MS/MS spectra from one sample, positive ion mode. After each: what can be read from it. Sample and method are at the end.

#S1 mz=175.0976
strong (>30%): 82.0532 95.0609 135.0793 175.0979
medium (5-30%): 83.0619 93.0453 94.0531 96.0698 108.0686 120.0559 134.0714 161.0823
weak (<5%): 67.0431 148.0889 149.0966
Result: Best ion formula, uncertain: C9H11N4+. Confidence 0.81. tR 735 s.
Peaks: 175.0979 C9H11N4+ precursor; 161.0823 C8H9N4+ (CH2 lost); 148.0889 C8H10N3+ (HCN lost); 134.0714 C7H8N3+ (C2H3N lost); 120.0559 C6H6N3+ (C3H5N lost); 95.0609 C5H7N2+ (C4H4N2 lost); 93.0453 C5H5N2+ (C4H6N2 lost); 83.0619 C4H7N2+ (C5H4N2 lost)

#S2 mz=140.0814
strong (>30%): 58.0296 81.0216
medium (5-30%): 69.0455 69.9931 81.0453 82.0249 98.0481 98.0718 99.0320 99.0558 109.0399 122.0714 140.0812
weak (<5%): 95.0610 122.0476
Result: Ion C6H10N3O+, likely [M+H]+ of C6H9N3O; structure open. Confidence 0.93. tR 742 s.
Peaks: 140.0812 C6H10N3O+ precursor; 122.0714 C6H8N3+ (H2O lost); 109.0399 C5H5N2O+ (CH5N lost); 99.0558 C4H7N2O+ (C2H3N lost); 98.0718 C4H8N3+ (C2H2O lost); 95.0610 C5H7N2+ (CH3NO lost); 81.0453 C4H5N2+ (C2H5NO lost); 69.0455 C3H5N2+ (C3H5NO lost); 58.0296 C2H4NO+ (C4H6N2 lost)

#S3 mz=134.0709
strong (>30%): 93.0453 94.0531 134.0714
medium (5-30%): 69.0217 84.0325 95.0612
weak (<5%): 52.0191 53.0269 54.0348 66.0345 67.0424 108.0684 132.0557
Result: Composition C7H8N3+; not identified further. Confidence 1.00. tR 733 s.
Peaks: 134.0714 C7H8N3+ precursor; 95.0612 C5H7N2+ (C2HN lost); 93.0453 C5H5N2+ (C2H3N lost)

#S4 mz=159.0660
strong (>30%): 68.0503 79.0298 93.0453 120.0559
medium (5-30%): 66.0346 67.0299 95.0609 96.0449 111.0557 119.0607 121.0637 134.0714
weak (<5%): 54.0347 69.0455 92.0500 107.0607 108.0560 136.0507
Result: Best ion formula, uncertain: C8H7N4+. This ion alone may not settle the call. Confidence 0.53. tR 739 s.
Peaks: 120.0559 C6H6N3+ (C2HN lost); 119.0607 C7H7N2+ (CN2 lost); 93.0453 C5H5N2+ (C3H2N2 lost); 92.0500 C6H6N+ (C2HN3 lost); 79.0298 C4H3N2+ (C4H4N2 lost); 67.0299 C3H3N2+ (C5H4N2 lost); 66.0346 C4H4N+ (C4H3N3 lost); 54.0347 C3H4N+ (C5H3N3 lost)

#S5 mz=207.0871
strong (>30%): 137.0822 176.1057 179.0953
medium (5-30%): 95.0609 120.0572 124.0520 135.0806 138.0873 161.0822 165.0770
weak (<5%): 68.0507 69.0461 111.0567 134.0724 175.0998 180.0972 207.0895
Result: Composition C9H11N4O2+; not identified further. Confidence 0.91. tR 738 s.
Peaks: 207.0895 C9H11N4O2+ precursor; 165.0770 C7H9N4O+ (C2H2O lost); 161.0822 C8H9N4+ (CH2O2 lost); 137.0822 C6H9N4+ (C3H2O2 lost); 124.0520 C5H6N3O+ (C4H5NO lost); 95.0609 C5H7N2+ (C4H4N2O2 lost); 68.0507 C4H6N+ (C5H5N3O2 lost)

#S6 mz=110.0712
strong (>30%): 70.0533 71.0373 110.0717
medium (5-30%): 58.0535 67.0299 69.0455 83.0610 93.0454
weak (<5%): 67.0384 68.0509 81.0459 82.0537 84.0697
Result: Ion C5H8N3+, likely [M+H]+ of C5H7N3; structure open. Confidence 0.93. tR 736 s.
Peaks: 110.0717 C5H8N3+ precursor; 93.0454 C5H5N2+ (NH3 lost); 83.0610 C4H7N2+ (HCN lost); 69.0455 C3H5N2+ (C2H3N lost); 67.0299 C3H3N2+ (C2H5N lost)

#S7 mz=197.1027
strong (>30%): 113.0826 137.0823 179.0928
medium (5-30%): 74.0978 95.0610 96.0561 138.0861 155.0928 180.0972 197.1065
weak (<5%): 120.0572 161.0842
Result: Ion C8H13N4O2+, likely [M+H]+ of C8H12N4O2; structure open. Confidence 0.98. tR 743 s.
Peaks: 197.1065 C8H13N4O2+ precursor; 179.0928 C8H11N4O+ (H2O lost); 161.0842 C8H9N4+ (2 H2O lost); 155.0928 C6H11N4O+ (C2H2O lost); 137.0823 C6H9N4+ (C2H4O2 lost); 113.0826 C4H9N4+ (C4H4O2 lost); 96.0561 C4H6N3+ (C4H7NO2 lost); 95.0610 C5H7N2+ (C3H6N2O2 lost)

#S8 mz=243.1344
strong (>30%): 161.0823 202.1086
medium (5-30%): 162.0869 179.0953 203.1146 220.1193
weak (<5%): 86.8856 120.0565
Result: Composition C12H15N6+; not identified further. This ion alone may not settle the call. Confidence 0.96. tR 746 s.
Peaks: 202.1086 C10H12N5+ (C2H3N lost); 161.0823 C8H9N4+ (C4H6N2 lost); 120.0565 C6H6N3+ (C6H9N3 lost)

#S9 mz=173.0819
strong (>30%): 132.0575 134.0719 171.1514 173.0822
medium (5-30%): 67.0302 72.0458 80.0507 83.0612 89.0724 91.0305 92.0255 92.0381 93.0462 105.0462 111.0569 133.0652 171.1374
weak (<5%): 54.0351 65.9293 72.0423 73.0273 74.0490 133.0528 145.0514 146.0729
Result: Composition C9H9N4+; not identified further. This ion alone may not settle the call. Confidence 0.96. tR 739 s.
Peaks: 173.0822 C9H9N4+ precursor; 146.0729 C8H8N3+ (HCN lost); 145.0514 C7H5N4+ (C2H4 lost); 134.0719 C7H8N3+ (C2HN lost); 133.0528 C6H5N4+ (C3H4 lost); 132.0575 C7H6N3+ (C2H3N lost); 105.0462 C6H5N2+ (C3H4N2 lost); 93.0462 C5H5N2+ (C4H4N2 lost); 92.0255 C4H2N3+ (C5H7N lost); 91.0305 C5H3N2+ (C4H6N2 lost); 80.0507 C5H6N+ (C4H3N3 lost); 67.0302 C3H3N2+ (C6H6N2 lost); 54.0351 C3H4N+ (C6H5N3 lost)

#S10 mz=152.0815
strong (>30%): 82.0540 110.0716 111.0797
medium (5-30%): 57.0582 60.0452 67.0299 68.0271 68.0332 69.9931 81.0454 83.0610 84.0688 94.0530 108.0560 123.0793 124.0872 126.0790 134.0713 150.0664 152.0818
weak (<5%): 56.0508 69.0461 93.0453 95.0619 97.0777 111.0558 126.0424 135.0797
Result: Best ion formula, uncertain: C7H10N3O+. Confidence 0.80. tR 745 s.
Peaks: 152.0818 C7H10N3O+ precursor; 134.0713 C7H8N3+ (H2O lost); 124.0872 C6H10N3+ (CO lost); 111.0558 C5H7N2O+ (C2H3N lost); 110.0716 C5H8N3+ (C2H2O lost); 108.0560 C5H6N3+ (C2H4O lost); 93.0453 C5H5N2+ (C2H5NO lost); 83.0610 C4H7N2+ (C3H3NO lost); 81.0454 C4H5N2+ (C3H5NO lost); 67.0299 C3H3N2+ (C4H7NO lost); 60.0452 C2H6NO+ (C5H4N2 lost)

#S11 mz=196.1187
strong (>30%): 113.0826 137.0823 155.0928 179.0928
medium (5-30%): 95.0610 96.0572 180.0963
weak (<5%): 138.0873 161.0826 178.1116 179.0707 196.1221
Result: Composition C8H14N5O+; not identified further. Confidence 0.98. tR 742 s.
Peaks: 196.1221 C8H14N5O+ precursor; 179.0928 C8H11N4O+ (NH3 lost); 161.0826 C8H9N4+ (H2O + NH3 lost); 155.0928 C6H11N4O+ (C2H3N lost); 137.0823 C6H9N4+ (C2H5NO lost); 113.0826 C4H9N4+ (C4H5NO lost); 95.0610 C5H7N2+ (C3H7N3O lost)

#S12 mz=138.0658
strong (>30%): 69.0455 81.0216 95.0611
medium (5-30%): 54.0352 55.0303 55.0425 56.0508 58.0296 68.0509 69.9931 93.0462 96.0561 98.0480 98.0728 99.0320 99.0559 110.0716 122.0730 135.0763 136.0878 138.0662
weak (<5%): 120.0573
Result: Composition C6H8N3O+; not identified further. Confidence 0.99. tR 744 s.
Peaks: 138.0662 C6H8N3O+ precursor; 120.0573 C6H6N3+ (H2O lost); 110.0716 C5H8N3+ (CO lost); 99.0559 C4H7N2O+ (C2HN lost); 96.0561 C4H6N3+ (C2H2O lost); 95.0611 C5H7N2+ (HNCO lost); 93.0462 C5H5N2+ (CH3NO lost); 69.0455 C3H5N2+ (C3H3NO lost); 68.0509 C4H6N+ (C2H2N2O lost); 58.0296 C2H4NO+ (C4H4N2 lost); 56.0508 C3H6N+ (C3H2N2O lost); 55.0303 C2H3N2+ (C4H5NO lost); 54.0352 C3H4N+ (C3H4N2O lost)

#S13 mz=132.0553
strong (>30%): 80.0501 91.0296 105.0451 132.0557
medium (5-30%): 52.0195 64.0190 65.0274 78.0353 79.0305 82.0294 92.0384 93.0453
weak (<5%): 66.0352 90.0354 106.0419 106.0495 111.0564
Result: Composition C7H6N3+; not identified further. Confidence 1.00. tR 737 s.
Peaks: 132.0557 C7H6N3+ precursor; 105.0451 C6H5N2+ (HCN lost); 93.0453 C5H5N2+ (C2HN lost); 91.0296 C5H3N2+ (C2H3N lost); 90.0354 C6H4N+ (CH2N2 lost); 79.0305 C4H3N2+ (C3H3N lost); 78.0353 C5H4N+ (C2H2N2 lost); 66.0352 C4H4N+ (C3H2N2 lost); 64.0190 C4H2N+ (C3H4N2 lost); 52.0195 C3H2N+ (C4H4N2 lost)

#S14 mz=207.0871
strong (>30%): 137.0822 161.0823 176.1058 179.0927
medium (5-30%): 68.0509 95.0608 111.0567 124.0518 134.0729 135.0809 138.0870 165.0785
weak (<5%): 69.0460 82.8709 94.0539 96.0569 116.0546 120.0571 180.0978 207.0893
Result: Composition C9H11N4O2+; not identified further. Confidence 0.99. tR 748 s.
Peaks: 207.0893 C9H11N4O2+ precursor; 179.0927 C8H11N4O+ (CO lost); 165.0785 C7H9N4O+ (C2H2O lost); 161.0823 C8H9N4+ (CH2O2 lost); 137.0822 C6H9N4+ (C3H2O2 lost); 124.0518 C5H6N3O+ (C4H5NO lost); 111.0567 C5H7N2O+ (C4H4N2O lost); 95.0608 C5H7N2+ (C4H4N2O2 lost); 69.0460 C3H5N2+ (C6H6N2O2 lost); 68.0509 C4H6N+ (C5H5N3O2 lost)

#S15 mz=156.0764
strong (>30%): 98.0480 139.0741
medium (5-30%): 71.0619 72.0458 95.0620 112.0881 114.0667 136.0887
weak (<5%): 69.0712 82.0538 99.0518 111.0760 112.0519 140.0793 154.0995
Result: Ion C6H10N3O2+, likely [M+H]+ of C6H9N3O2; structure open. Confidence 0.90. tR 735 s.
Peaks: 114.0667 C4H8N3O+ (C2H2O lost); 112.0881 C5H10N3+ (CO2 lost); 95.0620 C5H7N2+ (CH3NO2 lost); 72.0458 C3H6NO+ (C3H4N2O lost); 71.0619 C3H7N2+ (C3H3NO2 lost)

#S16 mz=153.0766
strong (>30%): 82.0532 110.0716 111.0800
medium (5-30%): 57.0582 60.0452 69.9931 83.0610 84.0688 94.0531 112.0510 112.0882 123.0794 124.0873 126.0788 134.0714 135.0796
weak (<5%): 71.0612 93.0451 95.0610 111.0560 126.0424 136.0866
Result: Composition C6H9N4O+; not identified further. This ion alone may not settle the call. Confidence 0.93. tR 745 s.
Peaks: 112.0510 C4H6N3O+ (C2H3N lost); 111.0560 C5H7N2O+ (CH2N2 lost); 110.0716 C5H8N3+ (HNCO lost); 93.0451 C5H5N2+ (CH4N2O lost); 83.0610 C4H7N2+ (C2H2N2O lost); 60.0452 C2H6NO+ (C4H3N3 lost)

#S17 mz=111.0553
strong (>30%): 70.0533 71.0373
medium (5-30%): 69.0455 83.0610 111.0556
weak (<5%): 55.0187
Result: Composition C5H7N2O+; not identified further. Confidence 0.96. tR 738 s.
Peaks: 111.0556 C5H7N2O+ precursor; 83.0610 C4H7N2+ (CO lost); 69.0455 C3H5N2+ (C2H2O lost)

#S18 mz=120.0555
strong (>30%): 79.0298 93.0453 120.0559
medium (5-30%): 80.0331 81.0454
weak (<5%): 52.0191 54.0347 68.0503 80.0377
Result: Composition C6H6N3+; not identified further. Confidence 1.00. tR 733 s.
Peaks: 120.0559 C6H6N3+ precursor; 93.0453 C5H5N2+ (HCN lost); 81.0454 C4H5N2+ (C2HN lost); 79.0298 C4H3N2+ (C2H3N lost); 54.0347 C3H4N+ (C3H2N2 lost); 52.0191 C3H2N+ (C3H4N2 lost)

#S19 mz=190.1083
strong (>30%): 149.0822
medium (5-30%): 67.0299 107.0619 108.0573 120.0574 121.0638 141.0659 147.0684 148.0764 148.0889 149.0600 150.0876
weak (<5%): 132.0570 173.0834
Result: Best ion formula, uncertain: C9H12N5+. Confidence 0.72. tR 739 s.
Peaks: 149.0822 C7H9N4+ (C2H3N lost); 148.0889 C8H10N3+ (CH2N2 lost); 147.0684 C7H7N4+ (C2H5N lost); 120.0574 C6H6N3+ (C3H6N2 lost); 108.0573 C5H6N3+ (C4H6N2 lost); 107.0619 C6H7N2+ (C3H5N3 lost); 67.0299 C3H3N2+ (C6H9N3 lost)

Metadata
Source given for the study: Law enforcement seizures, Powder
Preparation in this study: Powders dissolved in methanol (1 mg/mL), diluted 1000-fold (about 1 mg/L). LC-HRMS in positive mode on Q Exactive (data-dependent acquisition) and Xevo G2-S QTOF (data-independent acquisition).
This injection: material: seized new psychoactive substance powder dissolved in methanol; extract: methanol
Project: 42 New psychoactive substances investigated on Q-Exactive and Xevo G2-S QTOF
